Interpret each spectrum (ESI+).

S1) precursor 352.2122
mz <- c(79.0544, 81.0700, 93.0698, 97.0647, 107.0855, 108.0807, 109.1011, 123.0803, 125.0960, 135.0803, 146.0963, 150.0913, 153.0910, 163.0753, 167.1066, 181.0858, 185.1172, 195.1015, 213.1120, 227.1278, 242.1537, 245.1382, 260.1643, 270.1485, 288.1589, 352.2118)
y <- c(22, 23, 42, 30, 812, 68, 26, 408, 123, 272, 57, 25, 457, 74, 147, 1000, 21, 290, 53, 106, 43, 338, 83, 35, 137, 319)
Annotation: Ion C19H30NO5+, likely [M+H]+ of C19H29NO5; structure open. RT 231 s.

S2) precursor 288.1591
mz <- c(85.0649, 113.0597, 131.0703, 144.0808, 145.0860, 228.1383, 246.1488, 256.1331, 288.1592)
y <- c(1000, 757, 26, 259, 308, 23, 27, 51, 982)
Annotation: The ion is C17H22NO3+. RT 231 s.

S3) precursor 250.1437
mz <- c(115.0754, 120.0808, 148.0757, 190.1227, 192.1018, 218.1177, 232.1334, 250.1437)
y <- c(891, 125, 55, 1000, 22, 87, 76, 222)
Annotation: The ion is C14H20NO3+. RT 232 s.

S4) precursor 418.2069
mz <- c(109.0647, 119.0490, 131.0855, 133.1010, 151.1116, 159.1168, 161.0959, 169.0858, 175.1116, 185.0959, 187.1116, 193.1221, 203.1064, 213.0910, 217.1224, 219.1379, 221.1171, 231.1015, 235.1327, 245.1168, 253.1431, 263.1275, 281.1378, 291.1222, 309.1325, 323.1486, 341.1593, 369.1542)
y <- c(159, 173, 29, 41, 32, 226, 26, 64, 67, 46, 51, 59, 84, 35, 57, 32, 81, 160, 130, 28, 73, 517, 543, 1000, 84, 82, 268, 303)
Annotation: Ion C19H32NO9+, likely [M+NH4]+ of C19H28O9; structure open. RT 233 s.

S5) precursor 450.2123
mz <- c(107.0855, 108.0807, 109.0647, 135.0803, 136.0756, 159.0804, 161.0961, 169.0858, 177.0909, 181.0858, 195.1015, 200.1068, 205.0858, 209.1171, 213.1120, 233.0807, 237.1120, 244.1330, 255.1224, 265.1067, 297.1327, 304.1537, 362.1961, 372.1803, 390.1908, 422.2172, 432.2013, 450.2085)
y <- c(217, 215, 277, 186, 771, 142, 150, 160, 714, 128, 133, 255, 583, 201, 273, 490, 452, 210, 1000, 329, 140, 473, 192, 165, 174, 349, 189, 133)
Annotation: The ion is C23H32NO8+. RT 233 s.

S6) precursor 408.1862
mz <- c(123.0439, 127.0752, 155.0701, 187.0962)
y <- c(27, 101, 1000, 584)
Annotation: Formula C17H26O10 ([M+NH4]+), rings plus double bonds: 5. No structure assigned. RT 236 s.

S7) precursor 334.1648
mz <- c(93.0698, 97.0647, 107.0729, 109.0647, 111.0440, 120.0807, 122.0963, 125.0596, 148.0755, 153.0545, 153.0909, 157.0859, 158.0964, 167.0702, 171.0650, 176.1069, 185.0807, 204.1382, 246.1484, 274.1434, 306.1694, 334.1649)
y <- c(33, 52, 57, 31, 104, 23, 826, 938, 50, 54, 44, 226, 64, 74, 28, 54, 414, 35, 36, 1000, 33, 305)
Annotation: The ion is C18H24NO5+. RT 238 s.

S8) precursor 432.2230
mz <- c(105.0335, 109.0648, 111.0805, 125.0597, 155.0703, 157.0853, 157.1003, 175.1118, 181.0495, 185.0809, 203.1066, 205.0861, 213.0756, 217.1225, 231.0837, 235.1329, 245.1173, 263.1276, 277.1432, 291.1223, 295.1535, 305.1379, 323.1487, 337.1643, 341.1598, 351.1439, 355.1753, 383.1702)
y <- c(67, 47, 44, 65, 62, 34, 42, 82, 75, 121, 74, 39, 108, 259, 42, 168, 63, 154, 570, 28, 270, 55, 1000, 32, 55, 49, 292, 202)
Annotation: Ion C20H34NO9+, likely [M+NH4]+ of C20H30O9; structure open. RT 238 s.

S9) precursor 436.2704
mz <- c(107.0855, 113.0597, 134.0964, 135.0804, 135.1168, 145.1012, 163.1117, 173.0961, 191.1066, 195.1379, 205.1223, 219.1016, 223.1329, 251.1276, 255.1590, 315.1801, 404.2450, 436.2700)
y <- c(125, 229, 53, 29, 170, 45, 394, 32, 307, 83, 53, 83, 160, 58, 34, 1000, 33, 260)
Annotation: The ion is C24H38NO6+. RT 238 s.

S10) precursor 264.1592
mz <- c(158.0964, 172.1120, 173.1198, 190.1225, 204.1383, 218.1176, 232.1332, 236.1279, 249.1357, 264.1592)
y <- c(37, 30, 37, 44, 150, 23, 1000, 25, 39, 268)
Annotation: The ion is C15H22NO3+. RT 238 s.

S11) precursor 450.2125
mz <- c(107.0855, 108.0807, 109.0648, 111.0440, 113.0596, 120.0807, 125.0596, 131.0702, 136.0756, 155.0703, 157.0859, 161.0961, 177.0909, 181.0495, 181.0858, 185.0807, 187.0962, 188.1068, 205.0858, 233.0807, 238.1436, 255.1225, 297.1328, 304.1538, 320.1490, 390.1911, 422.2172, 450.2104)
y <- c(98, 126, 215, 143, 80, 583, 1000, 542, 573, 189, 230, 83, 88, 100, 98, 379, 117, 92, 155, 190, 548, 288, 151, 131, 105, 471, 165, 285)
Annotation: The ion is C23H32NO8+. RT 239 s.

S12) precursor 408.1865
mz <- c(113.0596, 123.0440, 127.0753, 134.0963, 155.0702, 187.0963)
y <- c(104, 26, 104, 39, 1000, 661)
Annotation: C17H30NO10+ fits the precursor and fragments; [M+NH4]+ of C17H26O10. Structure not assigned. RT 242 s.

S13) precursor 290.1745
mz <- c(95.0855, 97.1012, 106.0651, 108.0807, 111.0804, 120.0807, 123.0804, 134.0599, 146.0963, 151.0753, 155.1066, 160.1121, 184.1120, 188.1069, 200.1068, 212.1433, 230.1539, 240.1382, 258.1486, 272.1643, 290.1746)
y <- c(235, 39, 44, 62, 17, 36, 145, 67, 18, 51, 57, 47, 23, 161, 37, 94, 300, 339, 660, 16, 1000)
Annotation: The ion is C17H24NO3+. RT 244 s.

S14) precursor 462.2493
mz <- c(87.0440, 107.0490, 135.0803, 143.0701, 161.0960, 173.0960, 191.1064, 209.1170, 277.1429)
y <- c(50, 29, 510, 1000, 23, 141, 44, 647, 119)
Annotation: Ion C25H36NO7+, likely [M+NH4]+ of C25H32O7; structure open. Class: Benzene and substituted derivatives. RT 245 s.
Possible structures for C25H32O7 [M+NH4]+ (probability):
  C=C(C)C(=O)OCC(O)COc1ccc(C(C)(C)c2ccc(OCC(O)CO)cc2)cc1 (in silico) 23%
  something else 77%

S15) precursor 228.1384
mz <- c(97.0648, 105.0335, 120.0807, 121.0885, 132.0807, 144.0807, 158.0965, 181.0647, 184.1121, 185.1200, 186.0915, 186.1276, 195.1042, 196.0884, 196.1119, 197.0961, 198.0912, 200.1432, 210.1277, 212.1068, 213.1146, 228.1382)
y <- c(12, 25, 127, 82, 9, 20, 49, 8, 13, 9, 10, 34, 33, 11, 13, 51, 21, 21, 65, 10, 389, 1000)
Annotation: The ion is C15H18NO+. RT 247 s.

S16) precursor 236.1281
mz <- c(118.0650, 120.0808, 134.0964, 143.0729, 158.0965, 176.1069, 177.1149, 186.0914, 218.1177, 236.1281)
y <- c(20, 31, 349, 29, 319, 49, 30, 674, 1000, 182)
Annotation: Ion C13H18NO3+, likely [M+H]+ of C13H17NO3; structure open. RT 247 s.

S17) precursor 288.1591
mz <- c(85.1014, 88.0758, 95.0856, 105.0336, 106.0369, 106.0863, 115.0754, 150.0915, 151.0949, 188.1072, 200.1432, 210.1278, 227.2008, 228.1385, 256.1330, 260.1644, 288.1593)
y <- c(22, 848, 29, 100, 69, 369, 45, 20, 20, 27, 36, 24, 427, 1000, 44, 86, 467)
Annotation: The ion is C17H22NO3+. RT 249 s.

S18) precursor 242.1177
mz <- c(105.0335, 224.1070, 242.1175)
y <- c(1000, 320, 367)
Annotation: Ion C15H16NO2+, likely [M+H]+ of C15H15NO2; structure open. Class: Benzene and substituted derivatives. RT 252 s.
Possible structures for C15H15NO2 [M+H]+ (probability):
  Benzamide, N-[(2S)-2-hydroxy-2-phenylethyl]-, O=C(NCC(O)c1ccccc1)c1ccccc1 35%
  something else 65%

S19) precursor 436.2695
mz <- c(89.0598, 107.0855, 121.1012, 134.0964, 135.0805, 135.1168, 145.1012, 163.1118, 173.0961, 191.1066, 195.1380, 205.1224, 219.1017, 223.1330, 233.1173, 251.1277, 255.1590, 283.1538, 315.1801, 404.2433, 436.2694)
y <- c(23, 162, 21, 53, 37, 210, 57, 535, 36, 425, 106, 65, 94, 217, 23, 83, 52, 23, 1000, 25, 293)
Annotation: The ion is C24H38NO6+. RT 256 s.

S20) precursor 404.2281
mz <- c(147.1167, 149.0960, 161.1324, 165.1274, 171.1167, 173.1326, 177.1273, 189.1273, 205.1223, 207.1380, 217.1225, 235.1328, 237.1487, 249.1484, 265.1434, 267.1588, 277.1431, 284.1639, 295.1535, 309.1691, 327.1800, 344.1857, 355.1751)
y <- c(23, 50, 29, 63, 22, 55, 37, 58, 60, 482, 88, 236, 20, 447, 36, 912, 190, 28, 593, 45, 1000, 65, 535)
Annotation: Ion C19H34NO8+, likely [M+NH4]+ of C19H30O8; structure open. RT 256 s.

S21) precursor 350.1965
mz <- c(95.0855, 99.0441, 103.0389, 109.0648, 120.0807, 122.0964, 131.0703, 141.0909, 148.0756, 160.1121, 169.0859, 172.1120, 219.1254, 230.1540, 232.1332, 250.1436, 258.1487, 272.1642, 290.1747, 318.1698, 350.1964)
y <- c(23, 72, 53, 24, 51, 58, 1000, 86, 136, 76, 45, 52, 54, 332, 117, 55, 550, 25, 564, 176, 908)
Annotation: The ion is C19H28NO5+. RT 258 s.

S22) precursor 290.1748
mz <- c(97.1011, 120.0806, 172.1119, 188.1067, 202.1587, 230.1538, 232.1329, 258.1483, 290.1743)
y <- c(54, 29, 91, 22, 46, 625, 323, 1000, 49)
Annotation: The ion is C17H24NO3+. RT 259 s.

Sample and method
Organism or sample type: Homo sapiens
Acquired on: Q Exactive
Sample metadata: method: C18 reverse phase, ESI positive, Q Exactive; material: tooth powder; clinical group: no disease reported; extract: methanol-water (1:1)
Dataset: phase2 1000 teeth
Repository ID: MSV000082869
